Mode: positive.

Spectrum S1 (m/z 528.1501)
1) ion 67.0550: 3
2) ion 94.0656: 10 C6H8N+
3) ion 122.0602: 15 C7H8NO+
4) ion 150.0550: 37 C8H8NO2+
5) ion 168.0655: 100 C8H10NO3+
6) ion 286.1073: 3
7) ion 510.1394: 3
8) ion 528.1495: 11 C26H26NO11+ (precursor)
ID: Precursor ion composition C26H26NO11+; no structure assigned. Collision energy 27.5.

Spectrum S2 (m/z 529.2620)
1) ion 203.0541: 3
2) ion 305.2123: 2 C19H29O3+
3) ion 321.2041: 6 C17H30NaO4+
4) ion 325.8913: 2
5) ion 349.1975: 2
6) ion 367.2091: 28 C18H32NaO6+
7) ion 373.2026: 2 C22H29O5+
8) ion 387.4650: 2
9) ion 467.2625: 3 C23H40NaO8+ (loss of CH2O3)
10) ion 529.2623: 100 C24H42NaO11+ (precursor)
ID: C24H42NaO11+; most likely C24H42O11 as [M+Na]+. No structure assigned. Confidence 0.94. Collision energy 27.5.

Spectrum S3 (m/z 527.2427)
1) ion 89.0601: 6
2) ion 192.0932: 9
3) ion 193.1009: 5 C15H13+
4) ion 207.1169: 7 C16H15+
5) ion 217.1013: 6 C17H13+
6) ion 220.0885: 6
7) ion 221.0959: 6 C16H13O+
8) ion 235.1115: 30 C17H15O+
9) ion 248.0834: 6
10) ion 261.1274: 8 C19H17O+
11) ion 263.1065: 22 C18H15O2+
12) ion 281.1170: 100 C18H17O3+
13) ion 307.1323: 17 C20H19O3+
14) ion 335.1274: 9 C21H19O4+
15) ion 336.1347: 10
16) ion 481.2384: 6 C32H33O4+ (loss of CH2O2)
17) ion 499.2516: 9
18) ion 527.2416: 39 C33H35O6+ (precursor)
ID: The ion is best explained as C33H35O6+. Collision energy 27.5.

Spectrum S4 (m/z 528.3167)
1) ion 91.0547: 38 C7H7+
2) ion 105.0702: 59 C8H9+
3) ion 117.0701: 56 C9H9+
4) ion 119.0856: 22 C9H11+
5) ion 128.0618: 17 C10H8+•
6) ion 129.0700: 36 C10H9+
7) ion 131.0855: 44 C10H11+
8) ion 133.1012: 19 C10H13+
9) ion 143.0855: 39 C11H11+
10) ion 145.1011: 65 C11H13+
11) ion 157.1010: 29 C12H13+
12) ion 171.1162: 18 C13H15+
13) ion 173.0961: 100 C12H13O+
14) ion 185.1324: 24 C14H17+
15) ion 191.1067: 20 C12H15O2+
16) ion 203.1429: 22 C14H19O+
17) ion 213.1270: 18 C15H17O+
18) ion 231.1379: 33 C15H19O2+
ID: C27H46NO9+; most likely C27H42O9 as [M+NH4]+. No structure assigned. Confidence 0.99. Collision energy 27.5.

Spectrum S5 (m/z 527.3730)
1) ion 55.0550: 13 C4H7+
2) ion 67.0550: 29 C5H7+
3) ion 79.0549: 20 C6H7+
4) ion 81.0705: 26 C6H9+
5) ion 91.0547: 20 C7H7+
6) ion 93.0704: 23 C7H9+
7) ion 95.0860: 16 C7H11+
8) ion 105.0702: 19 C8H9+
9) ion 107.0857: 12 C8H11+
10) ion 119.0857: 16 C9H11+
11) ion 131.0855: 18 C10H11+
12) ion 143.0856: 13 C11H11+
13) ion 145.1011: 20 C11H13+
14) ion 157.1010: 15 C12H13+
15) ion 159.1167: 18 C12H15+
16) ion 171.1167: 12 C13H15+
17) ion 435.3248: 13
18) ion 527.3726: 100 C33H51O5+ (precursor)
ID: The ion is C33H51O5+. Confidence 0.97. Collision energy 27.5.

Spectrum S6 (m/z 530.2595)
1) ion 67.0550: 4 C5H7+
2) ion 71.0499: 7 C4H7O+
3) ion 81.0704: 3
4) ion 85.0654: 10 C5H9O+
5) ion 91.0548: 8 C7H7+
6) ion 105.0702: 3
7) ion 107.0860: 3
8) ion 109.1014: 5 C8H13+
9) ion 119.0493: 15 C8H7O+
10) ion 133.1012: 9 C10H13+
11) ion 147.0440: 100 C9H7O2+
12) ion 151.1118: 7 C10H15O+
13) ion 169.1223: 7 C10H17O2+
14) ion 187.1329: 14 C10H19O3+
15) ion 333.1691: 4
ID: C25H40NO11+; most likely C25H36O11 as [M+NH4]+. No structure assigned. Confidence 0.98. Collision energy 27.5.

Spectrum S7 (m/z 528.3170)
1) ion 91.0547: 58 C7H7+
2) ion 95.0495: 25 C6H7O+
3) ion 105.0701: 80 C8H9+
4) ion 117.0701: 72 C9H9+
5) ion 119.0856: 24 C9H11+
6) ion 128.0621: 22 C10H8+•
7) ion 129.0699: 48 C10H9+
8) ion 131.0854: 39 C10H11+
9) ion 133.1011: 30 C10H13+
10) ion 143.0855: 50 C11H11+
11) ion 145.1012: 97 C11H13+
12) ion 157.1006: 33 C12H13+
13) ion 173.0960: 100 C12H13O+
14) ion 185.1327: 32 C14H17+
15) ion 191.1064: 21 C12H15O2+
16) ion 203.1431: 24 C14H19O+
17) ion 213.1273: 29 C15H17O+
18) ion 231.1377: 58 C15H19O2+
ID: C27H46NO9+; most likely C27H42O9 as [M+NH4]+. No structure assigned. Confidence 0.99. Collision energy 27.5.

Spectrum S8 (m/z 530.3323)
1) ion 67.0551: 24 C5H7+
2) ion 79.0550: 32 C6H7+
3) ion 81.0341: 70 C5H5O+
4) ion 81.0705: 34 C6H9+
5) ion 83.0496: 24 C5H7O+
6) ion 83.0862: 27 C6H11+
7) ion 85.0290: 44 C4H5O2+
8) ion 91.0548: 37 C7H7+
9) ion 93.0704: 21 C7H9+
10) ion 95.0497: 42 C6H7O+
11) ion 105.0701: 29 C8H9+
12) ion 119.0857: 25 C9H11+
13) ion 157.1012: 29 C12H13+
14) ion 193.1227: 55 C12H17O2+
15) ion 211.1326: 100 C12H19O3+
16) ion 267.1592: 21 C15H23O4+
17) ion 285.1693: 85 C15H25O5+
18) ion 495.2966: 22 C27H43O8+ (loss of H2O + NH3)
ID: C27H48NO9+; most likely C27H44O9 as [M+NH4]+. No structure assigned. Confidence 0.97. Collision energy 27.5.

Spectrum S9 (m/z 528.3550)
1) ion 55.0551: 34 C4H7+
2) ion 81.0705: 43 C6H9+
3) ion 83.0498: 100 C5H7O+
4) ion 91.0549: 38 C7H7+
5) ion 93.0704: 34 C7H9+
6) ion 95.0861: 51 C7H11+
7) ion 105.0703: 59 C8H9+
8) ion 107.0859: 39 C8H11+
9) ion 119.0858: 36 C9H11+
10) ion 121.1014: 44 C9H13+
11) ion 131.0856: 30 C10H11+
12) ion 133.1010: 34 C10H13+
13) ion 135.1169: 38 C10H15+
14) ion 145.1012: 82 C11H13+
15) ion 159.1169: 58 C12H15+
16) ion 161.1325: 35 C12H17+
17) ion 201.1637: 80 C15H21+
18) ion 219.1744: 57 C15H23O+
ID: The ion is C28H50NO8+. Confidence 0.99. Collision energy 27.5.

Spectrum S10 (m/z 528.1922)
1) ion 53.0394: 12 C4H5+
2) ion 67.0185: 5 C4H3O+
3) ion 69.0342: 15 C4H5O+
4) ion 69.0983: 8
5) ion 71.0498: 3
6) ion 81.0341: 32 C5H5O+
7) ion 85.0290: 8 C4H5O2+
8) ion 97.0288: 23 C5H5O2+
9) ion 99.0445: 10 C5H7O2+
10) ion 109.0287: 100 C6H5O2+
11) ion 127.0390: 49 C6H7O3+
12) ion 139.0392: 3
13) ion 169.0495: 24 C8H9O4+
14) ion 187.0599: 33 C8H11O5+
15) ion 229.0701: 3
16) ion 247.0814: 10 C10H15O7+
ID: C20H34NO15+; most likely C20H30O15 as [M+NH4]+. No structure assigned. Class: Carboxylic acids and derivatives. Confidence 0.99. Collision energy 27.5.

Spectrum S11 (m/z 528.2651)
1) ion 57.0343: 15 C3H5O+
2) ion 69.0342: 52 C4H5O+
3) ion 73.0291: 22 C3H5O2+
4) ion 81.0342: 25 C5H5O+
5) ion 85.0290: 100 C4H5O2+
6) ion 87.0082: 45 C3H3O3+
7) ion 97.0289: 65 C5H5O2+
8) ion 99.0445: 14 C5H7O2+
9) ion 103.0396: 17 C4H7O3+
10) ion 105.0186: 73 C3H5O4+
11) ion 109.0287: 39 C6H5O2+
12) ion 127.0391: 86 C6H7O3+
13) ion 145.0494: 22 C6H9O4+
14) ion 189.0393: 19 C7H9O6+
15) ion 223.0599: 16 C11H11O5+
16) ion 231.0500: 26 C9H11O7+
17) ion 249.0605: 15 C9H13O8+
18) ion 273.0605: 23 C11H13O8+
ID: C22H42NO13+; most likely C22H38O13 as [M+NH4]+. No structure assigned. Confidence 0.98. Collision energy 27.5.

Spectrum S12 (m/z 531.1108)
1) ion 91.0548: 8 C7H7+
2) ion 127.0011: 2
3) ion 169.0104: 3
4) ion 173.9926: 6
5) ion 175.0004: 11 C7H4NaO4+
6) ion 227.0522: 2
7) ion 271.0413: 5
8) ion 337.0526: 7 C13H14NaO9+
9) ion 379.0624: 13
10) ion 423.0532: 100 C16H16NaO12+
11) ion 424.0575: 4
12) ion 487.1204: 4 C22H24NaO11+ (loss of CO2)
13) ion 513.0993: 12 C23H22NaO12+ (loss of H2O)
14) ion 531.1102: 42 C23H24NaO13+ (precursor)
ID: C23H24NaO13+; most likely C23H24O13 as [M+Na]+. No structure assigned. Confidence 0.97. Collision energy 27.5.

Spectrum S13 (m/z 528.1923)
1) ion 53.0394: 5 C4H5+
2) ion 67.0186: 2
3) ion 69.0342: 15 C4H5O+
4) ion 71.0498: 2
5) ion 81.0341: 30 C5H5O+
6) ion 85.0289: 10 C4H5O2+
7) ion 97.0289: 16 C5H5O2+
8) ion 99.0444: 6 C5H7O2+
9) ion 109.0287: 100 C6H5O2+
10) ion 127.0390: 36 C6H7O3+
11) ion 139.0390: 4 C7H7O3+
12) ion 145.0493: 3
13) ion 169.0494: 22 C8H9O4+
14) ion 187.0600: 24 C8H11O5+
15) ion 229.0701: 4
16) ion 247.0813: 5 C10H15O7+
ID: C20H34NO15+; most likely C20H30O15 as [M+NH4]+. No structure assigned. Class: Carboxylic acids and derivatives. Confidence 0.99. Collision energy 27.5.

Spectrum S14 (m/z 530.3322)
1) ion 55.0551: 23 C4H7+
2) ion 83.0499: 24 C5H7O+
3) ion 91.0549: 21 C7H7+
4) ion 93.0704: 27 C7H9+
5) ion 101.0602: 46 C5H9O2+
6) ion 105.0702: 49 C8H9+
7) ion 119.0854: 32 C9H11+
8) ion 131.0855: 33 C10H11+
9) ion 133.1012: 45 C10H13+
10) ion 143.0858: 26 C11H11+
11) ion 145.1012: 41 C11H13+
12) ion 147.1160: 16 C11H15+
13) ion 157.1011: 40 C12H13+
14) ion 159.1165: 22 C12H15+
15) ion 161.0958: 17 C11H13O+
16) ion 189.1630: 22
17) ion 199.1478: 33 C15H19+
18) ion 217.1586: 100 C15H21O+
ID: Ion formula probably C27H48NO9+. Confidence 0.82. Collision energy 27.5.

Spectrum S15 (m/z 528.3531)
1) ion 55.0550: 11 C4H7+
2) ion 67.0549: 10 C5H7+
3) ion 69.0707: 9 C5H9+
4) ion 79.0548: 9 C6H7+
5) ion 81.0704: 13 C6H9+
6) ion 91.0548: 15 C7H7+
7) ion 93.0703: 13 C7H9+
8) ion 95.0861: 11 C7H11+
9) ion 101.0603: 12 C5H9O2+
10) ion 105.0702: 25 C8H9+
11) ion 107.0858: 15 C8H11+
12) ion 117.0699: 20 C9H9+
13) ion 119.0857: 12 C9H11+
14) ion 131.0855: 22 C10H11+
15) ion 133.1010: 10 C10H13+
16) ion 145.1012: 83 C11H13+
17) ion 159.1169: 27 C12H15+
18) ion 201.1636: 100 C15H21+
ID: C28H50NO8+; most likely C28H46O8 as [M+NH4]+. No structure assigned. Confidence 0.99. Collision energy 27.5.

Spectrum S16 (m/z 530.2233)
1) ion 69.0341: 12 C4H5O+
2) ion 81.0342: 12 C5H5O+
3) ion 85.0289: 21 C4H5O2+
4) ion 87.0083: 11 C3H3O3+
5) ion 97.0287: 10 C5H5O2+
6) ion 99.0445: 9 C5H7O2+
7) ion 109.0287: 27 C6H5O2+
8) ion 109.1015: 11 C8H13+
9) ion 127.0391: 16 C6H7O3+
10) ion 137.0960: 9 C9H13O+
11) ion 161.0593: 15 C10H9O2+
12) ion 191.0702: 27 C11H11O3+
13) ion 201.1268: 11 C14H17O+
14) ion 217.1224: 9 C14H17O2+
15) ion 219.1378: 11 C14H19O2+
16) ion 229.1223: 51 C15H17O2+
17) ion 247.1327: 77 C15H19O3+
18) ion 265.1433: 100 C15H21O4+
ID: C24H36NO12+; most likely C24H32O12 as [M+NH4]+. No structure assigned. Confidence 0.94. Collision energy 27.5.

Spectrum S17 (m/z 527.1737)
1) ion 79.0160: 1
2) ion 95.0109: 2
3) ion 113.0213: 1
4) ion 185.0419: 1
5) ion 204.0759: 4
6) ion 217.0837: 1
7) ion 227.0524: 3 C8H12NaO6+
8) ion 243.0482: 1
9) ion 271.0433: 1
10) ion 279.1204: 5 C13H20NaO5+
11) ion 307.1149: 5 C14H20NaO6+
12) ion 423.1629: 1
13) ion 441.1731: 15 C19H30NaO10+ (loss of C3H2O3)
14) ion 483.1834: 52 C21H32NaO11+ (loss of CO2)
15) ion 484.1877: 3
16) ion 527.1732: 100 C22H32NaO13+ (precursor)
ID: C22H32NaO13+; most likely C22H32O13 as [M+Na]+. No structure assigned. Confidence 0.97. Collision energy 27.5.

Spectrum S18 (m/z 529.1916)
1) ion 69.0343: 8 C4H5O+
2) ion 81.0342: 8 C5H5O+
3) ion 85.0290: 9 C4H5O2+
4) ion 87.0083: 5 C3H3O3+
5) ion 97.0288: 4 C5H5O2+
6) ion 127.0392: 6 C6H7O3+
7) ion 149.0961: 9 C10H13O+
8) ion 161.0597: 9 C10H9O2+
9) ion 179.0704: 10 C10H11O3+
10) ion 189.1271: 10 C13H17O+
11) ion 203.1065: 16 C13H15O2+
12) ion 207.0652: 14 C11H11O4+
13) ion 217.1223: 100 C14H17O2+
14) ion 231.1018: 7 C14H15O3+
15) ion 235.1327: 4 C14H19O3+
16) ion 245.1172: 38 C15H17O3+
17) ion 263.1278: 49 C15H19O4+
18) ion 281.1382: 47 C15H21O5+
ID: The ion is C24H33O13+. Confidence 0.97. Collision energy 27.5.

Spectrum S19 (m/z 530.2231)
1) ion 85.0290: 4 C4H5O2+
2) ion 111.0556: 4
3) ion 122.0365: 5
4) ion 123.0443: 3
5) ion 137.0596: 100 C8H9O2+
6) ion 151.0754: 3
7) ion 163.0753: 2
8) ion 165.0701: 3
9) ion 167.0702: 97 C9H11O3+
10) ion 168.0732: 2
11) ion 183.0799: 5 C13H11O+
12) ion 211.0753: 4 C14H11O2+
13) ion 243.1022: 4
14) ion 271.0960: 6 C16H15O4+
15) ion 303.1224: 26 C17H19O5+
16) ion 315.1225: 6
ID: C24H36NO12+; most likely C24H32O12 as [M+NH4]+. No structure assigned. Confidence 0.96. Collision energy 27.5.

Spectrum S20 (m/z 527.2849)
1) ion 81.0705: 15 C6H9+
2) ion 91.0547: 15 C7H7+
3) ion 101.0601: 12 C5H9O2+
4) ion 105.0703: 28 C8H9+
5) ion 117.0701: 12 C9H9+
6) ion 119.0857: 12 C9H11+
7) ion 131.0856: 18 C10H11+
8) ion 143.0855: 36 C11H11+
9) ion 145.1011: 86 C11H13+
10) ion 155.0854: 13 C12H11+
11) ion 157.1012: 20 C12H13+
12) ion 161.0960: 25 C11H13O+
13) ion 173.0961: 36 C12H13O+
14) ion 185.1324: 27 C14H17+
15) ion 195.1168: 15 C15H15+
16) ion 203.1429: 28 C14H19O+
17) ion 213.1272: 42 C15H17O+
18) ion 231.1378: 100 C15H19O2+
ID: C27H43O10+; most likely C27H42O10 as [M+H]+. No structure assigned. Confidence 0.93. Collision energy 27.5.
